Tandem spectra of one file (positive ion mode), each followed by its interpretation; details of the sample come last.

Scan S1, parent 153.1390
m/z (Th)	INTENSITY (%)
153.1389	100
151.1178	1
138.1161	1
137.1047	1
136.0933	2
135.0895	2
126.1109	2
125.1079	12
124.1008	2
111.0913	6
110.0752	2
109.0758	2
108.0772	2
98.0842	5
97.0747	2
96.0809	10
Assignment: Composition C9H17N2+; not identified further. Class: Azepanes. Retention time: 731 s.
Peak assignments: 96.0809 C6H10N+ (C3H7N lost) | 109.0758 C6H9N2+ (C3H8 lost) | 111.0913 C6H11N2+ (C3H6 lost) | 125.1079 C7H13N2+ (C2H4 lost) | 153.1389 C9H17N2+ (precursor)

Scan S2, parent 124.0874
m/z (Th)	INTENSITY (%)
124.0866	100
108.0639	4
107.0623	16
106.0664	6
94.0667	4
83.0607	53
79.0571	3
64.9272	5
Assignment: Composition C6H10N3+; not identified further. Class: Diazines. Possibly formed in the source. Retention time: 733 s.
Peak assignments: 83.0607 C4H7N2+ (C2H3N lost) | 124.0866 C6H10N3+ (precursor)

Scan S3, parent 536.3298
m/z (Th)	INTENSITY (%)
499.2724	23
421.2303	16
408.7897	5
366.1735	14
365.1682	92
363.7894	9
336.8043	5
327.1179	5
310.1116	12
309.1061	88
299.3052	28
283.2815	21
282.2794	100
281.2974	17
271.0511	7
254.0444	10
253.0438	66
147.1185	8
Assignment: Unknown. Retention time: 598 s.

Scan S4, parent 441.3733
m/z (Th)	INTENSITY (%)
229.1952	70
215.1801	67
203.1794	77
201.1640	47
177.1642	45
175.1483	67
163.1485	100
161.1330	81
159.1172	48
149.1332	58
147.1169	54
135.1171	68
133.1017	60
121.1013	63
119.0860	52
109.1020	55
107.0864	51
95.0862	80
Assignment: Neutral formula C30H48O2 ([M+H]+); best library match Soyaspongenol C, SMILES CC12C=CC(C)(C)CC1C1=CCC3C4(C)CCC(O)C(C)(CO)C4CCC3(C)C1(C)CC2. Compound class: Prenol lipids. Retention time: 458 s.
Peak assignments: 95.0862 C7H11+ | 107.0864 C8H11+ | 109.1020 C8H13+ | 119.0860 C9H11+ | 121.1013 C9H13+ | 133.1017 C10H13+ | 135.1171 C10H15+ | 147.1169 C11H15+ | 149.1332 C11H17+ | 159.1172 C12H15+ | 161.1330 C12H17+ | 163.1485 C12H19+ | 175.1483 C13H19+ | 177.1642 C13H21+ | 201.1640 C15H21+ | 203.1794 C15H23+ | 215.1801 C16H23+ | 229.1952 C17H25+

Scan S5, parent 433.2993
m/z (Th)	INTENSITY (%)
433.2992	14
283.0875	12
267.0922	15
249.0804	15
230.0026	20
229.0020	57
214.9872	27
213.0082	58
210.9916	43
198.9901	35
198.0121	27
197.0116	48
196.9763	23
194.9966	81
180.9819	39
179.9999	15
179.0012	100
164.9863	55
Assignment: No confident match or formula. Retention time: 581 s.

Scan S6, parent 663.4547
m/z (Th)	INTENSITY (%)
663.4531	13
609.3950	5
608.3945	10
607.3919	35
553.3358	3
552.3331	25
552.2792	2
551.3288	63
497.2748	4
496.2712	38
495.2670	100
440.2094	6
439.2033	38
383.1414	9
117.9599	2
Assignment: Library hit: Tris(2,4-di-tert-butylphenyl)phosphate; C42H63O4P; [M+H]+; c1c(C(C)(C)C)ccc(OP(=O)(Oc2ccc(C(C)(C)C)cc2C(C)(C)C)Oc2ccc(C(C)(C)C)cc2C(C)(C)C)c1C(C)(C)C. Class: Organic phosphoric acids and derivatives. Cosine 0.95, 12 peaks. Retention time: 687 s.
Peak assignments: 383.1414 C22H24O4P+ | 439.2033 C26H32O4P+ | 495.2670 C30H40O4P+ | 551.3288 C34H48O4P+ | 607.3919 C38H56O4P+ (C4H8 lost) | 663.4531 C42H64O4P+ (precursor)

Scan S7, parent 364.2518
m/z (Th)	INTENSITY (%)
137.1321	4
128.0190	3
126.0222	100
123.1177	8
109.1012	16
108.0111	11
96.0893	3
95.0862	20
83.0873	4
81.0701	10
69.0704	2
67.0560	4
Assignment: Level 2: Tau-C16:0 | C18H37NO4S | [M+H]+ | C(CCCCCCCCCCCCCC)C(=O)NCCS(=O)(=O)O The spectrum does not place double bonds or branches. Belongs to Lipids and lipid-like molecules > Fatty Acyls. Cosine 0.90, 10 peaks. Retention time: 424 s.
Peak assignments: 81.0701 C6H9+ | 95.0862 C7H11+ | 108.0111 C2H6NO2S+ | 109.1012 C8H13+ | 123.1177 C9H15+ | 126.0222 C2H8NO3S+

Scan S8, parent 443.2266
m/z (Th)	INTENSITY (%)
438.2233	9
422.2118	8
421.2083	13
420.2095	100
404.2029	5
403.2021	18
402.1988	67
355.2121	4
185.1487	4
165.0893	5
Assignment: Not annotated. Retention time: 426 s.

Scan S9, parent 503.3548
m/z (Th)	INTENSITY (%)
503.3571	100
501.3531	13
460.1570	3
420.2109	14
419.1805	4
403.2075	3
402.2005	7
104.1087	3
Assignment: No confident match or formula. Retention time: 422 s.

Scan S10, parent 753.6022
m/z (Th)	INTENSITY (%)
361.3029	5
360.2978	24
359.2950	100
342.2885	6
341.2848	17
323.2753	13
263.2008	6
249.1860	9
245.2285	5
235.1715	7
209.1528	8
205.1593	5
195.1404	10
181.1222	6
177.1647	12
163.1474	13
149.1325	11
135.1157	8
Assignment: Composition C48H81O6+; not identified further. Class: Steroids and steroid derivatives. Retention time: 438 s.
Peak assignments: 149.1325 C11H17+ | 163.1474 C12H19+ | 177.1647 C13H21+ | 181.1222 C11H17O2+ | 205.1593 C14H21O+ | 249.1860 C16H25O2+ | 263.2008 C17H27O2+ | 341.2848 C24H37O+ | 359.2950 C24H39O2+

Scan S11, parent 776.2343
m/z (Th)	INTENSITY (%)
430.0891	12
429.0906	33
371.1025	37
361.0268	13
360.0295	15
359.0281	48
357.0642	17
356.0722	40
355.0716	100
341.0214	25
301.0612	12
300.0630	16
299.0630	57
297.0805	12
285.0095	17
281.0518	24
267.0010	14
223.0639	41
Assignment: Not annotated. Retention time: 610 s.

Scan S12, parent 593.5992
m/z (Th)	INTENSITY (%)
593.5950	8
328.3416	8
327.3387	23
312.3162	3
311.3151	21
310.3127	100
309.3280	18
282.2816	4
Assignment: No annotation. Retention time: 558 s.

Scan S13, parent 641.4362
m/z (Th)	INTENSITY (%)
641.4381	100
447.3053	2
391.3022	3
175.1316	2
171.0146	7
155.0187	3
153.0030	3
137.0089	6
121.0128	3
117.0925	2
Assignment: No annotation. Retention time: 530 s.

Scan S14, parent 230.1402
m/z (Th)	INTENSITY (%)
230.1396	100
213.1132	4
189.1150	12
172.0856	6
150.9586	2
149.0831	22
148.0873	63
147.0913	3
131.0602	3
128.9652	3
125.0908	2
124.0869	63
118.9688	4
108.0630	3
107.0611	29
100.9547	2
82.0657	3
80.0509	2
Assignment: Composition C12H16N5+; not identified further. Class: Diazines. Retention time: 735 s.
Peak assignments: 82.0657 C5H8N+ | 107.0611 C6H7N2+ | 124.0869 C6H10N3+ | 131.0602 C8H7N2+ (C4H9N3 lost) | 147.0913 C9H11N2+ (C3H5N3 lost) | 148.0873 C8H10N3+ (C4H6N2 lost) | 149.0831 C7H9N4+ (C5H7N lost) | 213.1132 C12H13N4+ (NH3 lost) | 230.1396 C12H16N5+ (precursor)

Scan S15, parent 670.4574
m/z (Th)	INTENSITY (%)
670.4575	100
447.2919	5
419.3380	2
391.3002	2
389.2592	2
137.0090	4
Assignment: No confident match or formula. Retention time: 540 s.

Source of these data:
Source: Acinonyx jubatus
Acquired on: maXis
Health: healthy
Treatment: diet change to new meat diet
Method: C18 positive ESI maXis
Time: Pre-transition
Material: feces
Data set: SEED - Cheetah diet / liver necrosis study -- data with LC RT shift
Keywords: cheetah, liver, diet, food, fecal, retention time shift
